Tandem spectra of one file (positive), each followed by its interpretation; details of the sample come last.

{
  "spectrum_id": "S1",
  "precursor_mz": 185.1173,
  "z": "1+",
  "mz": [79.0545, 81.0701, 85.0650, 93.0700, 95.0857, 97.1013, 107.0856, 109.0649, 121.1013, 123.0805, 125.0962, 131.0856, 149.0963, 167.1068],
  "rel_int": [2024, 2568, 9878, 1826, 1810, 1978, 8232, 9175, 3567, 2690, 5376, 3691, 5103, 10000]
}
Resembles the [M+H-H2O]+ spectrum of 3-hydroxy-4-decenoic acid (CCCCCC=CC(O)CC(=O)O, m/z 169.1223); the precursor differs by +O. 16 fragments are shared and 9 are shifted. Ion formula C10H17O3+. The link is tentative. RT = 177 s.
Peak assignments: 79.0545 = C6H7+ (loss of C4H10O3); 81.0701 = C6H9+ (loss of C4H8O3); 85.0650 = C5H9O+ (loss of C5H8O2); 93.0700 = C7H9+ (loss of C3H8O3); 95.0857 = C7H11+ (loss of C3H6O3); 107.0856 = C8H11+ (loss of C2H6O3); 109.0649 = C7H9O+ (loss of C3H8O2); 123.0805 = C8H11O+ (loss of C2H6O2); 125.0962 = C8H13O+ (loss of C2H4O2); 131.0856 = C10H11+ (loss of 3 H2O); 149.0963 = C10H13O+ (loss of 2 H2O); 167.1068 = C10H15O2+ (loss of H2O)

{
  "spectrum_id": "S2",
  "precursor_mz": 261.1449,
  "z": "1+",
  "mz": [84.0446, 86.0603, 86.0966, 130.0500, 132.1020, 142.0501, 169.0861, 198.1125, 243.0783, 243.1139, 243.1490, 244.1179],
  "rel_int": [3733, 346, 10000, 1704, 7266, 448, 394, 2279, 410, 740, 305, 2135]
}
Putatively gamma-Glutamylleucine (C11H20N2O5, [M+H]+): CC(C)CC(NC(=O)CCC(N)C(=O)O)C(=O)O No standard was run, so an isomer is possible. (Organic acids and derivatives > Carboxylic acids and derivatives). RT = 164 s.
Peak assignments: 84.0446 = C4H6NO+ (loss of C7H15NO4); 86.0603 = C4H8NO+ (loss of C7H13NO4); 86.0966 = C5H12N+ (loss of C6H9NO5); 130.0500 = C5H8NO3+ (loss of C6H13NO2); 132.1020 = C6H14NO2+ (loss of C5H7NO3); 142.0501 = C6H8NO3+ (loss of C5H13NO2); 169.0861 = C9H13O3+ (loss of C2H8N2O2); 198.1125 = C10H16NO3+ (loss of CH5NO2); 244.1179 = C11H18NO5+ (loss of NH3)

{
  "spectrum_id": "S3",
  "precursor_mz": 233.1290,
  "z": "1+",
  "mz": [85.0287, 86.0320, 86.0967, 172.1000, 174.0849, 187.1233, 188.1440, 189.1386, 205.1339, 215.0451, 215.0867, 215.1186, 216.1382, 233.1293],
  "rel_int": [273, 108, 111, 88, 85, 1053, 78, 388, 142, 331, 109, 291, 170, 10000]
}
Ion formula C13H17N2O2+; adduct and structure open. Estimated probability 0.99. RT = 123 s.
Peak assignments: 85.0287 = C4H5O2+ (loss of C9H12N2); 86.0967 = C5H12N+ (loss of C8H5NO2); 187.1233 = C12H15N2+ (loss of CH2O2); 189.1386 = C12H17N2+ (loss of CO2); 205.1339 = C12H17N2O+ (loss of CO); 215.1186 = C13H15N2O+ (loss of H2O); 233.1293 = precursor

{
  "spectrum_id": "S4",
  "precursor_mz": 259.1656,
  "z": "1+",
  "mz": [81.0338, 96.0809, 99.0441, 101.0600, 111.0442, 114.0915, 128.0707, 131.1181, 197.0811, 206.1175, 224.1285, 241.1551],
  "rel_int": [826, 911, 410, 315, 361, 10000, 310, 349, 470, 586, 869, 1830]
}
Likely formula C12H22N2O4 ([M+H]+, ion C12H23N2O4+). Class: Fatty Acyls. Estimated probability 0.98. RT = 175 s.
Structure candidates for C12H22N2O4 [M+H]+, most likely first: NC(=O)CCCCCNC(=O)CCCCC(=O)O (in silico): 0.15; none of these: 0.85
Peak assignments: 81.0338 = C5H5O+ (loss of C7H18N2O3); 96.0809 = C6H10N+ (loss of C6H13NO4); 99.0441 = C5H7O2+ (loss of C7H16N2O2); 114.0915 = C6H12NO+ (loss of C6H11NO3); 206.1175 = C12H16NO2+ (loss of 2 H2O + NH3); 224.1285 = C12H18NO3+ (loss of H2O + NH3); 241.1551 = C12H21N2O3+ (loss of H2O)

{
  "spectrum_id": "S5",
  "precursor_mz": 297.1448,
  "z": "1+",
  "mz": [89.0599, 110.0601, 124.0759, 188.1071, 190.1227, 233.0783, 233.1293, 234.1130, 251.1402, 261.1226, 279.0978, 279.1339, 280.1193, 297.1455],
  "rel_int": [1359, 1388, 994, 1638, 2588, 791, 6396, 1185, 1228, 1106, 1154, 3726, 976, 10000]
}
Ion formula C14H21N2O5+; adduct and structure open. Estimated probability 0.97. RT = 165 s.
Peak assignments: 89.0599 = C4H9O2+; 110.0601 = C6H8NO+ (loss of C8H13NO4); 124.0759 = C7H10NO+ (loss of C7H11NO4); 188.1071 = C12H14NO+ (loss of C2H7NO4); 190.1227 = C12H16NO+ (loss of C2H5NO4); 233.1293 = C13H17N2O2+ (loss of CH2O2 + H2O); 234.1130 = C13H16NO3+ (loss of CH5NO2); 251.1402 = C13H19N2O3+ (loss of CH2O2); 279.1339 = C14H19N2O4+ (loss of H2O); 297.1455 = precursor

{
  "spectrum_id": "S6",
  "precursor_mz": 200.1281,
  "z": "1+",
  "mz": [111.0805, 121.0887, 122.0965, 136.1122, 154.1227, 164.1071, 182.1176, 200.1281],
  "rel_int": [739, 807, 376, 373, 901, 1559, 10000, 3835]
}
Ion formula C10H18NO3+; adduct and structure open. Estimated probability 0.99. RT = 151 s.
Peak assignments: 111.0805 = C7H11O+ (loss of C3H7NO2); 154.1227 = C9H16NO+ (loss of CH2O2); 164.1071 = C10H14NO+ (loss of 2 H2O); 182.1176 = C10H16NO2+ (loss of H2O); 200.1281 = precursor

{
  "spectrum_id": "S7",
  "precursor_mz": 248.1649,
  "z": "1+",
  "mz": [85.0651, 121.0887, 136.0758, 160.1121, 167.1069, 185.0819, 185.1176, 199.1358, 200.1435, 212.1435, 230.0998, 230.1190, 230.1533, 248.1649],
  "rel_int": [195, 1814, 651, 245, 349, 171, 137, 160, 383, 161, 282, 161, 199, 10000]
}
Likely formula C15H21NO2 ([M+H]+, ion C15H22NO2+). Estimated probability 0.72. RT = 167 s.
Peak assignments: 85.0651 = C5H9O+ (loss of C10H13NO); 121.0887 = C8H11N+•; 136.0758 = C8H10NO+ (loss of C7H12O); 160.1121 = C11H14N+ (loss of C4H8O2); 167.1069 = C10H15O2+ (loss of C5H7N); 200.1435 = C14H18N+ (loss of CH4O2); 212.1435 = C15H18N+ (loss of 2 H2O); 230.1533 = C15H20NO+ (loss of H2O); 248.1649 = precursor

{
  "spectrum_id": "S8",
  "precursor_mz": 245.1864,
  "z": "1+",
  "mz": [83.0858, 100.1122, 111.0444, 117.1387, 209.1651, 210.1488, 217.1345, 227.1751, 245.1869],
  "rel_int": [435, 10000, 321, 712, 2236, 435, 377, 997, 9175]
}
Likely formula C12H24N2O3 ([M+H]+, ion C12H25N2O3+). Estimated probability 0.99. RT = 129 s.
Structure candidates for C12H24N2O3 [M+H]+, most likely first: 6-(6-aminohexylamino)-6-oxohexanoic acid, NCCCCCCNC(=O)CCCCC(=O)O (in silico): 0.22; none of these: 0.78
Peak assignments: 83.0858 = C6H11+ (loss of C6H14N2O3); 100.1122 = C6H14N+ (loss of C6H11NO3); 117.1387 = C6H17N2+ (loss of C6H8O3); 209.1651 = C12H21N2O+ (loss of 2 H2O); 210.1488 = C12H20NO2+ (loss of H2O + NH3); 227.1751 = C12H23N2O2+ (loss of H2O); 245.1869 = precursor

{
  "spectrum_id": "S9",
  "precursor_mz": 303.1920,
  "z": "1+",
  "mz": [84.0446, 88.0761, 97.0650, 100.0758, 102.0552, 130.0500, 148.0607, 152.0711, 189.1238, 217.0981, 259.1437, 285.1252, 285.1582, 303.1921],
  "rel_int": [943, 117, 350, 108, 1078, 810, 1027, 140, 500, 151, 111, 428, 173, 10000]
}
Ion formula C14H27N2O5+; adduct and structure open. Estimated probability 0.90. RT = 119 s.
Peak assignments: 84.0446 = C4H6NO+; 88.0761 = C4H10NO+; 97.0650 = C6H9O+; 100.0758 = C5H10NO+; 102.0552 = C4H8NO2+; 130.0500 = C5H8NO3+ (loss of C9H19NO2); 148.0607 = C5H10NO4+ (loss of C9H17NO); 152.0711 = C8H10NO2+ (loss of C6H17NO3); 189.1238 = C8H17N2O3+ (loss of C6H10O2); 285.1582 = C14H23NO5+•; 303.1921 = precursor

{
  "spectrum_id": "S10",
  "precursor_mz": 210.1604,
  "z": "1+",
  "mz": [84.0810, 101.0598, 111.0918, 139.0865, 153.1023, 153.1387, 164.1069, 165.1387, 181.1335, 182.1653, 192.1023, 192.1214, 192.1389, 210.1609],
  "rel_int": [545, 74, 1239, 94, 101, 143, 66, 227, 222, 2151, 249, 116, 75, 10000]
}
Likely formula C11H19N3O ([M+H]+, ion C11H20N3O+). Class: Carboxylic acids and derivatives. Estimated probability 0.72. RT = 145 s.
Peak assignments: 84.0810 = C5H10N+ (loss of C6H10N2O); 111.0918 = C6H11N2+ (loss of C5H9NO); 139.0865 = C7H11N2O+ (loss of C4H9N); 153.1023 = C8H13N2O+ (loss of C3H7N); 153.1387 = C9H17N2+ (loss of C2H3NO); 165.1387 = C10H17N2+ (loss of CH3NO); 181.1335 = C10H17N2O+ (loss of CH3N); 182.1653 = C10H20N3+ (loss of CO); 210.1609 = precursor

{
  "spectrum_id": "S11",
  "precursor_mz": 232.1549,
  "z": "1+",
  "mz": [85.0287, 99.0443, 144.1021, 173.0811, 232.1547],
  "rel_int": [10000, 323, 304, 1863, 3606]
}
[M+H]+ of CAR 4:0, C11H21NO4 (rule-based lipid annotation). RT = 137 s.
Peak assignments: 85.0287 = C4H5O2+ (loss of C7H17NO2); 173.0811 = C8H13O4+ (loss of C3H9N); 232.1547 = precursor

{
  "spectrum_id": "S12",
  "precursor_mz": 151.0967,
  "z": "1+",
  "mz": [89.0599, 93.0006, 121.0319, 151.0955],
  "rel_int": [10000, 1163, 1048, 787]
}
Ion formula C6H15O4+; adduct and structure open. Class: Organooxygen compounds. Estimated probability 1.00. RT = 63 s.
Peak assignments: 89.0599 = C4H9O2+ (loss of C2H6O2); 151.0955 = precursor

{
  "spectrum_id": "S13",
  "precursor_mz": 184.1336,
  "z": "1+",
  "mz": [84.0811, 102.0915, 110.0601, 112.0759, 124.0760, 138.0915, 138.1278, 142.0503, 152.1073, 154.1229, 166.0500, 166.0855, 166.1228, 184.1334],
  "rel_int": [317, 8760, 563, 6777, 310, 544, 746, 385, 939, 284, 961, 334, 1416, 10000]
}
Ion formula C10H18NO2+; adduct and structure open. Estimated probability 0.99. RT = 118 s.
Peak assignments: 102.0915 = C5H12NO+ (loss of C5H6O); 110.0601 = C6H8NO+ (loss of C4H10O); 112.0759 = C6H10NO+ (loss of C4H8O); 138.0915 = C8H12NO+ (loss of C2H6O); 138.1278 = C9H16N+ (loss of CH2O2); 152.1073 = C9H14NO+ (loss of CH4O); 166.1228 = C10H16NO+ (loss of H2O); 184.1334 = precursor

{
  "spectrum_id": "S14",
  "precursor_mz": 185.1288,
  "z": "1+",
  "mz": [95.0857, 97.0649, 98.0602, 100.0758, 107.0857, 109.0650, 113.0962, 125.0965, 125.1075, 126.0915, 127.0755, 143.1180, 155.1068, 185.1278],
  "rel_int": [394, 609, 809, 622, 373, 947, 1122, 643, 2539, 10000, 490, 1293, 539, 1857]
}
Ion formula C9H17N2O2+; adduct and structure open. Estimated probability 1.00. RT = 133 s.
Peak assignments: 97.0649 = C6H9O+ (loss of C3H8N2O); 98.0602 = C5H8NO+ (loss of C4H9NO); 100.0758 = C5H10NO+ (loss of C4H7NO); 109.0650 = C7H9O+ (loss of C2H8N2O); 113.0962 = C7H13O+ (loss of C2H4N2O); 125.0965 = C8H13O+ (loss of CH4N2O); 125.1075 = C7H13N2+ (loss of C2H4O2); 126.0915 = C7H12NO+ (loss of C2H5NO); 127.0755 = C7H11O2+ (loss of C2H6N2); 143.1180 = C7H15N2O+ (loss of C2H2O); 185.1278 = precursor

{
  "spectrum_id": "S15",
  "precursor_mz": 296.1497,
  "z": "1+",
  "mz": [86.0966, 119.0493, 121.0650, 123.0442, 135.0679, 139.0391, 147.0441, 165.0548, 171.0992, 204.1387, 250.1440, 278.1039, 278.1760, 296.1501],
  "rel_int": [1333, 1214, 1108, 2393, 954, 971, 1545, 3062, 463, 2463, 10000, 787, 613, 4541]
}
Likely formula C15H21NO5 ([M+H]+, ion C15H22NO5+). Class: Carboxylic acids and derivatives. Estimated probability 0.99. RT = 145 s.
Structure candidates for C15H21NO5 [M+H]+, most likely first: CC(C)CC(NC(Cc1ccc(O)cc1)C(=O)O)C(=O)O: 0.11; none of these: 0.89
Peak assignments: 86.0966 = C5H12N+; 119.0493 = C8H7O+ (loss of C7H15NO4); 121.0650 = C8H9O+ (loss of C7H13NO4); 123.0442 = C7H7O2+ (loss of C8H15NO3); 139.0391 = C7H7O3+ (loss of C8H15NO2); 147.0441 = C9H7O2+ (loss of C6H15NO3); 165.0548 = C9H9O3+ (loss of C6H13NO2); 204.1387 = C13H18NO+ (loss of C2H4O4); 250.1440 = C14H20NO3+ (loss of CH2O2); 296.1501 = precursor

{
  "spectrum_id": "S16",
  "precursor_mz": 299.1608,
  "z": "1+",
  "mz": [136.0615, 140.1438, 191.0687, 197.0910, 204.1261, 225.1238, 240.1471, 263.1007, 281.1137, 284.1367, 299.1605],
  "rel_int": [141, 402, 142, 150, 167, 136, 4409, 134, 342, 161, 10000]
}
Likely formula C14H22N2O5 ([M+H]+, ion C14H23N2O5+). Estimated probability 0.92. RT = 61 s.
Peak assignments: 140.1438 = C9H18N+ (loss of C5H5NO5); 240.1471 = C12H20N2O3+•; 299.1605 = precursor

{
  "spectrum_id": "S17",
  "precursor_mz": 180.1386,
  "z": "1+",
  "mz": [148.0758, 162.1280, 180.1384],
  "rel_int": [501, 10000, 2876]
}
Ion formula C11H18NO+; adduct and structure open. Estimated probability 1.00. RT = 117 s.
Peak assignments: 162.1280 = C11H16N+ (loss of H2O); 180.1384 = precursor

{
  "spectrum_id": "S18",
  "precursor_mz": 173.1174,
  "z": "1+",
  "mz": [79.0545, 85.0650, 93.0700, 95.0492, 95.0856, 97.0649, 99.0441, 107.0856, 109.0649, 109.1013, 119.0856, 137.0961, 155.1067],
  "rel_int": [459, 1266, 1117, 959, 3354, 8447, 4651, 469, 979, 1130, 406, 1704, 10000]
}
Likely formula C9H16O3 ([M+H]+, ion C9H17O3+). Estimated probability 0.97. RT = 172 s.
Peak assignments: 79.0545 = C6H7+ (loss of C3H10O3); 85.0650 = C5H9O+ (loss of C4H8O2); 93.0700 = C7H9+ (loss of C2H8O3); 95.0492 = C6H7O+ (loss of C3H10O2); 95.0856 = C7H11+ (loss of C2H6O3); 97.0649 = C6H9O+ (loss of C3H8O2); 99.0441 = C5H7O2+ (loss of C4H10O); 107.0856 = C8H11+ (loss of CH6O3); 109.0649 = C7H9O+ (loss of C2H8O2); 109.1013 = C8H13+ (loss of CH2O2 + H2O); 119.0856 = C9H11+ (loss of 3 H2O); 137.0961 = C9H13O+ (loss of 2 H2O); 155.1067 = C9H15O2+ (loss of H2O)

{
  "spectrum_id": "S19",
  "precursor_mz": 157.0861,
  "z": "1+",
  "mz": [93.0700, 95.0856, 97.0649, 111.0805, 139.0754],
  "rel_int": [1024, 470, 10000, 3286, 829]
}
Ion formula C8H13O3+; adduct and structure open. Class: Lactones. Estimated probability 1.00. RT = 179 s.
Peak assignments: 93.0700 = C7H9+ (loss of CH2O2 + H2O); 95.0856 = C7H11+ (loss of CH2O3); 97.0649 = C6H9O+ (loss of C2H4O2); 111.0805 = C7H11O+ (loss of CH2O2); 139.0754 = C8H11O2+ (loss of H2O)

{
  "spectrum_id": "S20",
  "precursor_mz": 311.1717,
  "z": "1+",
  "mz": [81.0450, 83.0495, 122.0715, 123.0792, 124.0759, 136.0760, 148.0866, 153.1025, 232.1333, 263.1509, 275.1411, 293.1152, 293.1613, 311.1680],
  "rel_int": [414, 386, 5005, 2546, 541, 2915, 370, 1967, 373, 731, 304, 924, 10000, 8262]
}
No confident match or formula. RT = 116 s

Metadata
Source given for the study: environmental samples
Instrument: Q Exactive
Preparation in this study: DOM extracted from seawater by solid-phase extraction (PPL cartridges); analysed by LC-MS on a Q Exactive.
Material: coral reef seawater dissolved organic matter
Method: Q Exactive LC-MS
Extract: solid-phase extraction (PPL)
Setting: coral reef
Study: DOM - Curacao Coral Reef
MassIVE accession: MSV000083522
